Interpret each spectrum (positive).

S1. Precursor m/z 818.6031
{"mz": [60.081, 86.097, 125.000, 184.073, 818.601], "intensity": [3, 18, 9, 100, 10], "ion": ["", "C5H12N+", "C2H6O4P+", "C5H15NO4P+", "C48H85NO7P+ precursor"]}
-> Ion C48H85NO7P+, likely [M+H]+ of C48H84NO7P; structure open. Retention 10.2 min.

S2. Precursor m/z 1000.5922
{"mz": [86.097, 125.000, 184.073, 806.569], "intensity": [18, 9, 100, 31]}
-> Unassigned. Retention 9.6 min.

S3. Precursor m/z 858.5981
{"mz": [60.081, 86.097, 125.000, 184.073, 858.599], "intensity": [4, 19, 10, 100, 9], "ion": ["", "C5H12N+", "C2H6O4P+", "C5H15NO4P+", "C50H85NO8P+ precursor"]}
-> Level 3: PC 42:8 | C50H84NO8P | [M+H]+. Retention 10.0 min.

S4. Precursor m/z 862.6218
{"mz": [82.065, 252.268, 264.268, 282.278, 502.496, 520.507, 844.611], "intensity": [5, 10, 100, 10, 5, 35, 8], "ion": ["", "C17H34N+", "", "C18H36NO+", "C34H64NO+", "C34H66NO2+", ""]}
-> [M+H]+ of Hex2Cer 18:1;O2/16:0, C46H87NO13; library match, given at the level the spectrum supports. Retention 10.5 min.

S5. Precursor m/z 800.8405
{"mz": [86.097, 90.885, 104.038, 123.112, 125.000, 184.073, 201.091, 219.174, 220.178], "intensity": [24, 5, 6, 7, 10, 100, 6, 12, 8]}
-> Not annotated. Retention 9.7 min.

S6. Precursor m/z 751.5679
{"mz": [67.055, 71.073, 86.097, 93.978, 112.947, 146.982, 528.519, 568.505, 588.506, 692.499, 751.570], "intensity": [3, 6, 67, 3, 3, 60, 4, 92, 3, 37, 100], "ion": ["", "", "C5H12N+", "", "", "C2H5NaO4P+", "", "C36H67NNaO2+", "", "C38H72NNaO6P+ loss of C3H9N", "C41H81N2NaO6P+ precursor"]}
-> Ion C41H81N2NaO6P+, likely [M+Na]+ of C41H81N2O6P; structure open. Class: Sphingolipids. Retention 10.5 min.

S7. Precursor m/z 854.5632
{"mz": [67.055, 69.070, 71.073, 79.054, 81.070, 83.086, 86.097, 91.055, 93.070, 95.086, 97.101, 105.070, 109.101, 117.070, 146.981, 219.174, 649.518, 671.499, 795.488, 854.565], "intensity": [11, 10, 6, 10, 9, 5, 86, 12, 11, 11, 3, 4, 3, 3, 96, 5, 4, 46, 28, 100], "ion": ["C5H7+", "C5H9+", "", "C6H7+", "C6H9+", "C6H11+", "C5H12N+", "C7H7+", "C7H9+", "C7H11+", "", "", "", "", "C2H5NaO4P+", "C15H23O+", "", "", "", "C48H82NNaO8P+ precursor"]}
-> Ion C48H82NNaO8P+, likely [M+Na]+ of C48H82NO8P; structure open. Retention 9.7 min.

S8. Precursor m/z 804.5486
{"mz": [57.071, 67.055, 69.070, 71.074, 71.086, 79.055, 81.070, 83.086, 85.102, 86.097, 91.055, 93.070, 95.086, 105.070, 109.101, 119.085, 133.101, 146.981, 184.073, 313.273, 489.234, 599.500, 621.484, 745.476, 804.549], "intensity": [9, 8, 4, 9, 8, 6, 10, 4, 5, 66, 10, 6, 10, 7, 4, 6, 3, 100, 3, 14, 5, 4, 54, 24, 90], "ion": ["C4H9+", "C5H7+", "", "", "C5H11+", "C6H7+", "C6H9+", "C6H11+", "C6H13+", "C5H12N+", "C7H7+", "C7H9+", "C7H11+", "C8H9+", "C8H13+", "C9H11+", "", "C2H5NaO4P+", "", "C19H37O3+", "", "C37H68NaO4+", "", "C41H71NaO8P+ loss of C3H9N", "C44H80NNaO8P+ precursor"]}
-> The ion is C44H80NNaO8P+. Retention 10.2 min.

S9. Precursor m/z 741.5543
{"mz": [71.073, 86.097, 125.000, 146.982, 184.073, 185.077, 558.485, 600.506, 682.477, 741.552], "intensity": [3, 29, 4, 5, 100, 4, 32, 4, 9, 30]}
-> Unknown. Retention 9.9 min.

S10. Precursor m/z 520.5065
{"mz": [67.055, 69.070, 79.055, 81.070, 82.066, 83.086, 93.070, 95.085, 252.269, 264.268, 280.263, 282.278, 502.497, 520.508], "intensity": [6, 4, 6, 7, 8, 5, 6, 5, 7, 100, 13, 12, 24, 63], "ion": ["C5H7+", "C5H9+", "C6H7+", "C6H9+", "C5H8N+", "C6H11+", "C7H9+", "C7H11+", "C17H34N+", "C18H34N+", "C18H34NO+", "", "C34H64NO+ loss of H2O", "C34H66NO2+ precursor"]}
-> The ion is C34H66NO2+. Co-elutes with S4, which gives this ion as a fragment: possibly formed in the source. Retention 10.5 min.

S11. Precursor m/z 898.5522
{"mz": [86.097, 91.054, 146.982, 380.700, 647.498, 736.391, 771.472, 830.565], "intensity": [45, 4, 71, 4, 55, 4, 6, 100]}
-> Not annotated. Retention 10.2 min.

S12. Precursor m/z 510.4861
{"mz": [73.029, 82.066, 89.060, 109.016, 252.268, 264.268, 282.279, 342.307, 388.653, 465.162, 492.474], "intensity": [5, 4, 5, 5, 6, 100, 18, 5, 5, 5, 33], "ion": ["C3H5O2+", "C5H8N+", "", "", "", "", "C18H36NO+", "", "", "", ""]}
-> ceramide; Cer 18:1;O2/14:0; C32H63NO3; [M+H]+. Retention 9.9 min.

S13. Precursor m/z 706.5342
{"mz": [60.081, 86.097, 125.000, 184.073, 185.076, 186.077, 706.536], "intensity": [4, 16, 9, 100, 10, 8, 9], "ion": ["", "C5H12N+", "C2H6O4P+", "C5H15NO4P+", "", "", "C38H77NO8P+ precursor"]}
-> phosphatidylcholine; PC 30:0; C38H76NO8P; [M+H]+. Retention 10.3 min.

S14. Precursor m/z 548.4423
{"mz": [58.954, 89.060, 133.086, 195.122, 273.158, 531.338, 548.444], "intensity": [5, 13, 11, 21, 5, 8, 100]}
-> Unassigned. Retention 10.0 min.

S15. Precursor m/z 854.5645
{"mz": [67.055, 71.073, 81.070, 83.086, 86.097, 91.054, 93.070, 95.086, 109.101, 121.101, 129.171, 146.981, 169.159, 184.072, 222.914, 242.255, 513.237, 671.498, 795.485, 854.563], "intensity": [7, 10, 6, 6, 67, 8, 7, 7, 4, 6, 4, 92, 5, 9, 4, 5, 5, 43, 36, 100], "ion": ["C5H7+", "", "C6H9+", "C6H11+", "C5H12N+", "C7H7+", "C7H9+", "C7H11+", "C8H13+", "C9H13+", "", "C2H5NaO4P+", "C11H21O+", "", "", "", "C27H39NaO6P+", "", "", "C48H82NNaO8P+ precursor"]}
-> Ion C48H82NNaO8P+, likely [M+Na]+ of C48H82NO8P; structure open. Retention 10.2 min.

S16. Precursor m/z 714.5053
{"mz": [57.071, 67.055, 71.086, 81.070, 85.101, 93.070, 95.085, 107.086, 109.101, 121.102, 135.116, 149.132, 184.073, 235.107, 313.273, 573.486, 707.494], "intensity": [7, 9, 7, 19, 5, 8, 15, 4, 5, 4, 4, 4, 46, 4, 4, 100, 4], "ion": ["C4H9+", "C5H7+", "C5H11+", "C6H9+", "C6H13+", "C7H9+", "C7H11+", "C8H11+", "C8H13+", "C9H13+", "C10H15+", "", "C5H15NO4P+", "", "", "C37H65O4+", ""]}
-> The ion is C39H73NO8P+. Retention 9.8 min.

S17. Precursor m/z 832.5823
{"mz": [60.081, 86.097, 125.000, 184.073, 832.582], "intensity": [4, 20, 11, 100, 9], "ion": ["", "C5H12N+", "C2H6O4P+", "C5H15NO4P+", "C48H83NO8P+ precursor"]}
-> phosphatidylcholine; PC 40:7; C48H82NO8P; [M+H]+. Retention 10.2 min.

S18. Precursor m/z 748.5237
{"mz": [67.055, 69.070, 79.055, 81.070, 83.086, 83.988, 86.097, 91.054, 93.070, 95.049, 95.086, 105.070, 107.086, 110.098, 119.085, 121.102, 123.080, 129.055, 133.101, 135.117, 164.903, 184.073, 206.801, 290.285, 361.273, 388.262, 484.755, 577.404, 607.507], "intensity": [26, 5, 8, 20, 6, 4, 9, 24, 23, 6, 18, 4, 7, 4, 21, 6, 5, 5, 11, 5, 4, 89, 38, 6, 100, 61, 5, 5, 8], "ion": ["C5H7+", "C5H9+", "C6H7+", "C6H9+", "C6H11+", "", "C5H12N+", "C7H7+", "C7H9+", "C6H7O+", "C7H11+", "C8H9+", "C8H11+", "", "C9H11+", "C9H13+", "C8H11O+", "C6H9O3+", "C10H13+", "C10H15+", "", "C5H15NO4P+", "", "C20H36N+", "C23H37O3+", "C20H39NO4P+", "", "C34H58O5P+", ""]}
-> The ion is C43H75NO7P+. Class: Glycerophospholipids. Retention 10.0 min.

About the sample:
Organism or sample type: Homo sapiens
Instrument: Q-Exactive HF
Treatment: after mindfulness training
Time: after training
Project: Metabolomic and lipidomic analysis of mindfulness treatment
Tags: Metabolomics, lipidomics, LC-MS, mindfulness meditation
Repository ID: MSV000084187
